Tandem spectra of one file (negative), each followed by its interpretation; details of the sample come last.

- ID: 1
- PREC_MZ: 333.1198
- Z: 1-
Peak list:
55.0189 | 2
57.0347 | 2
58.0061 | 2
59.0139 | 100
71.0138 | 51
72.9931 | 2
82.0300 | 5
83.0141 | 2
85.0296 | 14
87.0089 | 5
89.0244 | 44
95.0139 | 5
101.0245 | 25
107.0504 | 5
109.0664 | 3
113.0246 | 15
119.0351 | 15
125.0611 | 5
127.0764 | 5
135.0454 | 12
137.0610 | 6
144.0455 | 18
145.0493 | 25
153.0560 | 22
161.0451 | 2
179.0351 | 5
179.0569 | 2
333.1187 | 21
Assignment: C14H21O9-; most likely C14H22O9 as [M-H]-. No structure assigned. (p = 0.97). CE 27.5.
Peaks:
333.1187 precursor
179.0351 C9H7O4-
153.0560 C8H9O3-
137.0610 C8H9O2-
135.0454 C8H7O2-
127.0764 C7H11O2-
125.0611 C7H9O2-
119.0351 C4H7O4-
113.0246 C5H5O3-
107.0504 C7H7O-
101.0245 C4H5O3-
95.0139 C5H3O2-
89.0244 C3H5O3-
87.0089 C3H3O3-
85.0296 C4H5O2-
71.0138 C3H3O2-
59.0139 C2H3O2-

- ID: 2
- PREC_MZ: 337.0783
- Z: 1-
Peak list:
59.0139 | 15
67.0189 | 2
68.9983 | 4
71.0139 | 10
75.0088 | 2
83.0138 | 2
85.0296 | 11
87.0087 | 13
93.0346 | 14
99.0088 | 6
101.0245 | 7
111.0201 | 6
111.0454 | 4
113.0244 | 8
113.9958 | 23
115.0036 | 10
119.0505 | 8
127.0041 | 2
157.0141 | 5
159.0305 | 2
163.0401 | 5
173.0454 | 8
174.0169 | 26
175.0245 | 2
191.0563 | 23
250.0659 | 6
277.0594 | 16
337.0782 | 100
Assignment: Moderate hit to ascorbyl glucoside, O=C1OC(C(O)CO)C(O)=C1OC1OC(CO)C(O)C(O)C1O; C12H18O11 as [M-H]-. The formula is firmer than the structure. CE 27.5.
Peaks:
337.0782 precursor
174.0169 C6H6O6-•
157.0141 C6H5O5-
127.0041 C5H3O4-
115.0036 C4H3O4-
113.9958 C4H2O4-•
113.0244 C5H5O3-
101.0245 C4H5O3-
99.0088 C4H3O3-
87.0087 C3H3O3-
85.0296 C4H5O2-
83.0138 C4H3O2-
75.0088 C2H3O3-
71.0139 C3H3O2-
68.9983 C3HO2-
59.0139 C2H3O2-

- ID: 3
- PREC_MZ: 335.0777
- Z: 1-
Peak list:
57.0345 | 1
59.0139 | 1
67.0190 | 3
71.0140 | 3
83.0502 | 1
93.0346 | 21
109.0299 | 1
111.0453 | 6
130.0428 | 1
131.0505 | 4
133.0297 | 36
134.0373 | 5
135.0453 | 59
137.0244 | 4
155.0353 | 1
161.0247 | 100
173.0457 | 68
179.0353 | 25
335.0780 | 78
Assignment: Best ion formula, uncertain: C16H15O8-. (p = 0.87). CE 27.5.
Peaks:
335.0780 precursor
179.0353 C9H7O4-
173.0457 C7H9O5-
161.0247 C9H5O3-
135.0453 C8H7O2-
133.0297 C8H5O2-
111.0453 C6H7O2-
93.0346 C6H5O-

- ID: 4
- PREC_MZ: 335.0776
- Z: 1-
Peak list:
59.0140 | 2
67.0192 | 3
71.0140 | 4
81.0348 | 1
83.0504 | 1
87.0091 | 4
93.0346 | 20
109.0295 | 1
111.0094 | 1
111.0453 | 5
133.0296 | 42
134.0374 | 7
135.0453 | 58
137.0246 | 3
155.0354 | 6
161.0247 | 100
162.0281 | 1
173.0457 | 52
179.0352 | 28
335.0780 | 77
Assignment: Best ion formula, uncertain: C16H15O8-. Class: Cinnamic acids and derivatives. (p = 0.87). CE 27.5.
Peaks:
335.0780 precursor
179.0352 C9H7O4-
173.0457 C7H9O5-
161.0247 C9H5O3-
155.0354 C7H7O4-
135.0453 C8H7O2-
133.0296 C8H5O2-
111.0453 C6H7O2-
93.0346 C6H5O-

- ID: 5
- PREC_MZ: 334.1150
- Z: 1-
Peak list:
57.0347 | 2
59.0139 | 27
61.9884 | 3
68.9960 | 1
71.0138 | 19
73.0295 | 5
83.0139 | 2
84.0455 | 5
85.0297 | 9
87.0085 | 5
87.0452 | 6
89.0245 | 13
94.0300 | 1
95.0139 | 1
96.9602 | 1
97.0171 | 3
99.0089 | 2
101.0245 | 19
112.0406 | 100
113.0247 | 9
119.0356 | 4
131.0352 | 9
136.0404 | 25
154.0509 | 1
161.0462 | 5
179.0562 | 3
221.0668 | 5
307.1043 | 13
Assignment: Best ion formula, uncertain: C13H20NO9-. (p = 0.65). CE 27.5.
Peaks:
307.1043 C12H19O9- (HCN lost)
221.0668 C8H13O7-
161.0462 C6H9O5-
136.0404 C7H6NO2-
131.0352 C5H7O4-
119.0356 C4H7O4-
113.0247 C5H5O3-
112.0406 C5H6NO2-
101.0245 C4H5O3-
89.0245 C3H5O3-
87.0452 C4H7O2-
87.0085 C3H3O3-
85.0297 C4H5O2-
84.0455 C4H6NO-
73.0295 C3H5O2-
71.0138 C3H3O2-
59.0139 C2H3O2-

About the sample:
Source given for the study: Prunus persica
Instrument: Q Exactive
Data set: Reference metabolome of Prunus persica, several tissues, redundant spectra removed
